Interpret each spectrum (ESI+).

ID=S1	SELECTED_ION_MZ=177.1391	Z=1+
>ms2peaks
177.139 (100) "precursor"
161.071 (1)
160.112 (5) "C11H14N+ loss of NH3"
160.076 (9)
159.091 (2)
159.055 (2)
150.103 (5)
150.091 (3)
149.107 (4) "C9H13N2+ loss of C2H4"
149.071 (2)
148.076 (1)
137.083 (2)
136.075 (1)
135.092 (2) "C8H11N2+ loss of C3H6"
135.082 (1)
135.056 (3)
134.096 (2) "C9H12N+ loss of C2H5N"
132.081 (3) "C9H10N+ loss of C2H7N"
128.951 (1)
123.935 (1)
121.833 (1)
121.084 (3)
120.081 (14) "C8H10N+ loss of C3H7N"
108.081 (2) "C7H10N+ loss of C4H7N"
108.044 (2)
107.061 (10) "C6H7N2+ loss of C5H10"
106.066 (1) "C7H8N+ loss of C4H9N"
105.070 (3) "C8H9+ loss of C3H8N2"
96.044 (7)
83.049 (1)
82.065 (2) "C5H8N+ loss of C6H9N"
80.050 (2) "C5H6N+ loss of C6H11N"
70.977 (1)
70.066 (2) "C4H8N+"
-> Composition C11H17N2+; not identified further. Estimated probability 0.91. RT = 1.9 min

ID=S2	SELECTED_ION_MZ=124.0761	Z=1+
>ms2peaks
124.076 (100) "precursor"
106.065 (6) "C7H8N+ loss of H2O"
96.080 (3) "C6H10N+ loss of CO"
96.045 (2) "C5H6NO+ loss of C2H4"
82.065 (21) "C5H8N+ loss of C2H2O"
81.070 (4) "C6H9+ loss of HNCO"
79.054 (5) "C6H7+ loss of CH3NO"
70.066 (2) "C4H8N+ loss of C3H2O"
-> Composition C7H10NO+; not identified further. Estimated probability 1.00. RT = 1.9 min

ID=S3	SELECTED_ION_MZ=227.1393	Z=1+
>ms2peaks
227.140 (100) "precursor"
209.130 (2)
199.145 (10) "C10H19N2O2+ loss of CO"
199.108 (5) "C9H15N2O3+ loss of C2H4"
185.129 (3)
182.117 (3)
181.134 (5) "C10H17N2O+ loss of CH2O2"
164.882 (3)
153.139 (5) "C9H17N2+ loss of C2H2O3"
134.082 (4) "C5H12NO3+ loss of C6H7N"
116.072 (3) "C5H10NO2+"
114.055 (11) "C5H8NO2+"
109.077 (11) "C6H9N2+"
94.029 (3) "C5H4NO+"
87.100 (4)
86.097 (71) "C5H12N+"
86.060 (19) "C4H8NO+"
70.066 (10) "C4H8N+"
-> Likely formula C11H18N2O3 ([M+H]+, ion C11H19N2O3+). Likely class: Carboxylic acids and derivatives. Estimated probability 0.93. RT = 1.9 min.
Chance of each structure for C11H18N2O3 [M+H]+: CCC(C)C1NC(=O)C2C(O)CCN2C1=O: 0.06; CCC(C)C1NC(=O)C2CC(O)CN2C1=O: 0.05; cyclo(L-Leu-L-4-Hyp), CC(C)CC1NC(=O)C2CC(O)CN2C1=O: 0.05; CC(C)CC1NC(=O)C2C(O)CCN2C1=O: 0.04; CCC(C)C1NC(=O)C2CCC(O)N2C1=O: 0.03; other: 0.77

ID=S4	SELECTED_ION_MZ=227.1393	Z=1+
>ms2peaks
212.106 (3)
184.134 (4)
183.150 (5) "C10H19N2O+ loss of CO2"
181.097 (7) "C9H13N2O2+ loss of C2H6O"
86.097 (7) "C5H12N+"
86.060 (19) "C4H8NO+"
84.081 (3)
74.097 (3)
71.069 (3)
70.066 (100) "C4H8N+"
-> Likely formula C11H18N2O3 ([M+H]+, ion C11H19N2O3+). Likely class: Carboxylic acids and derivatives. Estimated probability 0.92. RT = 2.0 min

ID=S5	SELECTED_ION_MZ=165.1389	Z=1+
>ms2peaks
165.139 (45) "precursor"
150.055 (4)
149.116 (19)
148.113 (100) "C10H14N+ loss of NH3"
148.076 (5)
131.086 (3)
122.097 (11) "C8H12N+ loss of C2H5N"
120.081 (4) "C8H10N+ loss of C2H7N"
84.960 (20)
70.066 (7) "C4H8N+ loss of C6H9N"
-> Composition C10H17N2+; not identified further. Estimated probability 1.00. RT = 2.0 min

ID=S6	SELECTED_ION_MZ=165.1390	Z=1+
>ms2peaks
165.139 (56) "precursor"
149.116 (5)
148.112 (100) "C10H14N+ loss of NH3"
137.108 (5) "C8H13N2+ loss of C2H4"
131.087 (3)
122.097 (11) "C8H12N+ loss of C2H5N"
120.081 (4)
106.066 (3)
70.066 (4) "C4H8N+ loss of C6H9N"
-> Composition C10H17N2+; not identified further. Estimated probability 1.00. RT = 2.0 min

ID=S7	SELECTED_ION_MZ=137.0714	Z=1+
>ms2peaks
137.071 (100) "precursor"
132.861 (3)
120.045 (5) "C7H6NO+ loss of NH3"
119.061 (7) "C7H7N2+ loss of H2O"
110.060 (5) "C6H8NO+ loss of HCN"
109.076 (59) "C6H9N2+ loss of CO"
108.081 (6)
108.044 (4) "C6H6NO+ loss of CH3N"
105.034 (3)
95.061 (16) "C5H7N2+ loss of C2H2O"
94.065 (7) "C6H8N+ loss of HNCO"
91.054 (20)
82.065 (3) "C5H8N+ loss of C2HNO"
81.045 (9) "C4H5N2+ loss of C3H4O"
80.049 (3) "C5H6N+ loss of C2H3NO"
68.050 (10) "C4H6N+ loss of C3H3NO"
58.029 (3) "C2H4NO+ loss of C5H5N"
-> Composition C7H9N2O+; not identified further. Estimated probability 1.00. RT = 2.0 min

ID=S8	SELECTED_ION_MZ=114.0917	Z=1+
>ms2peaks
114.092 (100) "precursor"
97.065 (87) "C6H9O+ loss of NH3"
96.081 (3)
86.060 (5) "C4H8NO+ loss of C2H4"
79.054 (4) "C6H7+ loss of H2O + NH3"
72.937 (12)
72.081 (53) "C4H10N+ loss of C2H2O"
71.086 (8) "C5H11+ loss of HNCO"
70.066 (7) "C4H8N+ loss of C2H4O"
69.070 (19) "C5H9+ loss of CH3NO"
68.050 (3)
67.055 (3)
55.055 (11) "C4H7+ loss of C2H5NO"
-> Composition C6H12NO+; not identified further. Estimated probability 1.00. RT = 2.0 min

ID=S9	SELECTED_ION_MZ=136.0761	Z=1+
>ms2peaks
136.076 (100) "precursor"
120.045 (12) "C7H6NO+ loss of CH4"
119.050 (13) "C8H7O+ loss of NH3"
118.065 (7) "C8H8N+ loss of H2O"
110.061 (4) "C6H8NO+ loss of C2H2"
109.076 (8)
108.081 (23) "C7H10N+ loss of CO"
105.034 (3) "C7H5O+ loss of CH5N"
95.060 (4)
94.065 (5) "C6H8N+ loss of C2H2O"
93.070 (5) "C7H9+ loss of HNCO"
91.054 (34) "C7H7+ loss of CH3NO"
89.106 (3)
85.076 (3)
82.065 (3) "C5H8N+ loss of C3H2O"
81.070 (4) "C6H9+ loss of C2HNO"
80.050 (5) "C5H6N+ loss of C3H4O"
74.998 (2)
68.050 (10) "C4H6N+ loss of C4H4O"
56.955 (2)
-> Composition C8H10NO+; not identified further. Estimated probability 1.00. RT = 2.0 min

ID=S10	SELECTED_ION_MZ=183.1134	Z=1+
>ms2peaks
183.113 (21) "precursor"
166.087 (7) "C9H12NO2+ loss of NH3"
155.118 (13) "C8H15N2O+ loss of CO"
141.959 (7)
138.092 (11) "C8H12NO+ loss of CH3NO"
124.076 (4)
123.081 (6) "C8H11O+ loss of CH4N2O"
113.964 (23)
100.076 (5) "C5H10NO+ loss of C4H5NO"
97.969 (3)
86.097 (11) "C5H12N+ loss of C4H3NO2"
84.045 (98) "C4H6NO+ loss of C5H9NO"
72.081 (100) "C4H10N+"
70.066 (4)
55.055 (5) "C4H7+"
-> Composition C9H15N2O2+; not identified further. Likely class: Carboxylic acids and derivatives. Estimated probability 0.97. RT = 2.0 min

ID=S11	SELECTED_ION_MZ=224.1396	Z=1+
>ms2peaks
224.140 (41) "precursor"
207.149 (22)
207.113 (100) "C11H15N2O2+ loss of NH3"
206.117 (9)
197.129 (14) "C10H17N2O2+ loss of HCN"
193.134 (15)
193.098 (8) "C10H13N2O2+ loss of CH5N"
181.135 (5) "C10H17N2O+ loss of HNCO"
179.118 (38) "C10H15N2O+ loss of CH3NO"
179.082 (12) "C9H11N2O2+ loss of C2H7N"
178.099 (7)
166.086 (7) "C9H12NO2+ loss of C2H6N2"
165.102 (15) "C9H13N2O+ loss of C2H5NO"
164.108 (9) "C10H14NO+ loss of CH4N2O"
157.098 (7) "C7H13N2O2+ loss of C4H5N"
153.104 (6)
151.087 (10) "C8H11N2O+ loss of C3H7NO"
140.071 (6) "C7H10NO2+ loss of C4H8N2"
139.087 (8) "C7H11N2O+ loss of C4H7NO"
138.092 (9) "C8H12NO+ loss of C3H6N2O"
136.076 (7) "C8H10NO+ loss of C3H8N2O"
131.118 (15) "C6H15N2O+ loss of C5H3NO"
125.071 (10) "C6H9N2O+ loss of C5H9NO"
124.076 (9) "C7H10NO+"
120.081 (8) "C8H10N+"
114.091 (15) "C6H12NO+"
111.092 (6) "C6H11N2+"
98.060 (9) "C5H8NO+"
94.065 (7) "C6H8N+"
86.097 (16) "C5H12N+"
86.060 (7) "C4H8NO+"
84.081 (13) "C5H10N+"
82.065 (6) "C5H8N+"
72.081 (11) "C4H10N+"
70.066 (39) "C4H8N+"
68.050 (6) "C4H6N+"
-> Tentative composition C11H18N3O2+. Estimated probability 0.58. RT = 2.0 min

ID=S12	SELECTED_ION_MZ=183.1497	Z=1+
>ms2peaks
183.150 (27) "precursor"
166.086 (5)
155.118 (7) "C8H15N2O+ loss of C2H4"
141.959 (10)
138.092 (8) "C8H12NO+ loss of C2H7N"
137.097 (3)
131.974 (4)
123.081 (8) "C8H11O+ loss of C2H8N2"
113.964 (28)
97.969 (4)
86.097 (100) "C5H12N+ loss of C5H7NO"
84.045 (38) "C4H6NO+ loss of C6H13N"
72.081 (47) "C4H10N+"
70.066 (32) "C4H8N+"
-> Tentative composition C10H19N2O+. Estimated probability 0.87. RT = 2.0 min

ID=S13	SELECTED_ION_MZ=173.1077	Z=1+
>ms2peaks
173.108 (100) "precursor"
156.102 (2)
128.107 (1)
118.087 (1)
100.040 (1)
97.065 (1)
96.064 (2)
95.061 (20) "C5H7N2+ loss of C6H6"
91.059 (1)
91.054 (5) "C7H7+ loss of C4H6N2"
72.081 (2)
-> Composition C11H13N2+; not identified further. Estimated probability 0.99. RT = 2.0 min

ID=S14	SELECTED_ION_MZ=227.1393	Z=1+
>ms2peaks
227.139 (64) "precursor"
209.129 (9) "C11H17N2O2+ loss of H2O"
199.144 (7) "C10H19N2O2+ loss of CO"
181.134 (51) "C10H17N2O+ loss of CH2O2"
154.144 (3)
153.139 (37) "C9H17N2+ loss of C2H2O3"
124.112 (4)
86.097 (100) "C5H12N+"
86.060 (59) "C4H8NO+"
70.065 (14) "C4H8N+"
68.050 (25) "C4H6N+"
-> Likely formula C11H18N2O3 ([M+H]+, ion C11H19N2O3+). Likely class: Carboxylic acids and derivatives. Estimated probability 0.96. RT = 2.0 min.
Chance of each structure for C11H18N2O3 [M+H]+: CC(C)CC1NC(=O)C2C(O)CCN2C1=O: 0.27; cyclo(L-Leu-L-4-Hyp), CC(C)CC1NC(=O)C2CC(O)CN2C1=O: 0.12; cyclo(2-Hydroxy-Pro-Leu), CC(C)CC1NC(=O)C2(O)CCCN2C1=O: 0.09; CCC(C)C1NC(=O)C2C(O)CCN2C1=O: 0.06; CC(C)CC1N=C(O)C2CCC(O)N2C1=O: 0.06; other: 0.40

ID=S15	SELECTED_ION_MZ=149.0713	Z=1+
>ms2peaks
149.071 (100) "precursor"
140.071 (2)
134.048 (3) "C7H6N2O+•"
132.082 (1)
122.060 (7) "C7H8NO+ loss of HCN"
121.076 (2) "C7H9N2+ loss of CO"
118.882 (1)
108.081 (1)
108.044 (1) "C6H6NO+ loss of C2H3N"
105.034 (7) "C7H5O+ loss of CH4N2"
101.849 (1)
94.065 (1) "C6H8N+ loss of C2HNO"
80.050 (1) "C5H6N+ loss of C3H3NO"
-> Composition C8H9N2O+; not identified further. Estimated probability 1.00. RT = 2.0 min

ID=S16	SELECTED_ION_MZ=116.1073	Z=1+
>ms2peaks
116.107 (100) "precursor"
99.080 (1) "C6H11O+ loss of NH3"
98.097 (1) "C6H12N+ loss of H2O"
98.068 (2)
97.065 (3)
88.076 (2) "C4H10NO+ loss of C2H4"
86.060 (3) "C4H8NO+ loss of C2H6"
84.081 (1) "C5H10N+ loss of CH4O"
72.081 (1) "C4H10N+ loss of C2H4O"
71.086 (7) "C5H11+ loss of CH3NO"
70.066 (5) "C4H8N+ loss of C2H6O"
69.070 (1) "C5H9+ loss of CH5NO"
60.045 (22) "C2H6NO+ loss of C4H8"
57.070 (17) "C4H9+ loss of C2H5NO"
57.034 (2) "C3H5O+ loss of C3H9N"
55.055 (1) "C4H7+ loss of C2H7NO"
-> Composition C6H14NO+; not identified further. Estimated probability 1.00. RT = 2.0 min

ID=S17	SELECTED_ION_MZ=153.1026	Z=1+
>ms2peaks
153.102 (100) "precursor"
136.076 (3) "C8H10NO+ loss of NH3"
136.040 (4)
125.108 (4) "C7H13N2+ loss of CO"
124.076 (2) "C7H10NO+ loss of CH3N"
111.092 (4) "C6H11N2+ loss of C2H2O"
111.081 (5) "C7H11O+ loss of CH2N2"
108.081 (8) "C7H10N+ loss of CH3NO"
97.076 (3) "C5H9N2+ loss of C3H4O"
94.065 (2) "C6H8N+ loss of C2H5NO"
93.070 (3) "C7H9+ loss of CH4N2O"
84.056 (4)
83.061 (3) "C4H7N2+ loss of C4H6O"
80.054 (2)
80.050 (10) "C5H6N+ loss of C3H7NO"
69.045 (5) "C3H5N2+ loss of C5H8O"
58.066 (2) "C3H8N+ loss of C5H5NO"
-> Composition C8H13N2O+; not identified further. Estimated probability 0.98. RT = 2.1 min

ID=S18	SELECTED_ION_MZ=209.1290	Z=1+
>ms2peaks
209.129 (100) "precursor"
192.139 (7)
192.102 (8) "C11H14NO2+ loss of NH3"
191.155 (7)
191.118 (58) "C11H15N2O+ loss of H2O"
191.082 (8)
190.123 (6)
181.170 (6)
181.134 (12) "C10H17N2O+ loss of CO"
178.087 (4) "C10H12NO2+ loss of CH5N"
177.103 (10) "C10H13N2O+ loss of CH4O"
167.119 (8) "C9H15N2O+ loss of C2H2O"
165.102 (6) "C9H13N2O+ loss of C2H4O"
164.107 (10) "C10H14NO+ loss of CH3NO"
163.124 (12) "C10H15N2+ loss of CH2O2"
163.087 (18) "C9H11N2O+ loss of C2H6O"
153.102 (3) "C8H13N2O+ loss of C3H4O"
150.092 (18) "C9H12NO+ loss of C2H5NO"
149.108 (12) "C9H13N2+ loss of C2H4O2"
148.113 (4) "C10H14N+ loss of CH3NO2"
140.071 (27) "C7H10NO2+ loss of C4H7N"
138.091 (4) "C8H12NO+ loss of C3H5NO"
138.055 (8) "C7H8NO2+ loss of C4H9N"
136.076 (7) "C8H10NO+ loss of C3H7NO"
135.093 (3) "C8H11N2+ loss of C3H6O2"
124.076 (7) "C7H10NO+ loss of C4H7NO"
123.092 (4) "C7H11N2+ loss of C4H6O2"
112.076 (72) "C6H10NO+ loss of C5H7NO"
110.060 (8) "C6H8NO+ loss of C5H9NO"
109.076 (10) "C6H9N2+"
108.081 (4) "C7H10N+"
100.076 (19) "C5H10NO+"
84.081 (6) "C5H10N+"
82.066 (4) "C5H8N+"
72.081 (6) "C4H10N+"
70.066 (83) "C4H8N+"
-> Composition C11H17N2O2+; not identified further. Estimated probability 0.97. RT = 2.1 min

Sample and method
Organism or sample type: Homo sapiens
MS platform: Q Exactive
Preparation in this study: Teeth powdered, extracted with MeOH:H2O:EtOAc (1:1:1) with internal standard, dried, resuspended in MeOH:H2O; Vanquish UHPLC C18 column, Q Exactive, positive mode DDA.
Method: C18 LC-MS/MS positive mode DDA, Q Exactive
Material: tooth crown (enamel and dentin)
Treatment: hydrogen peroxide bleaching
Project: phase 3 300 human teeth samples
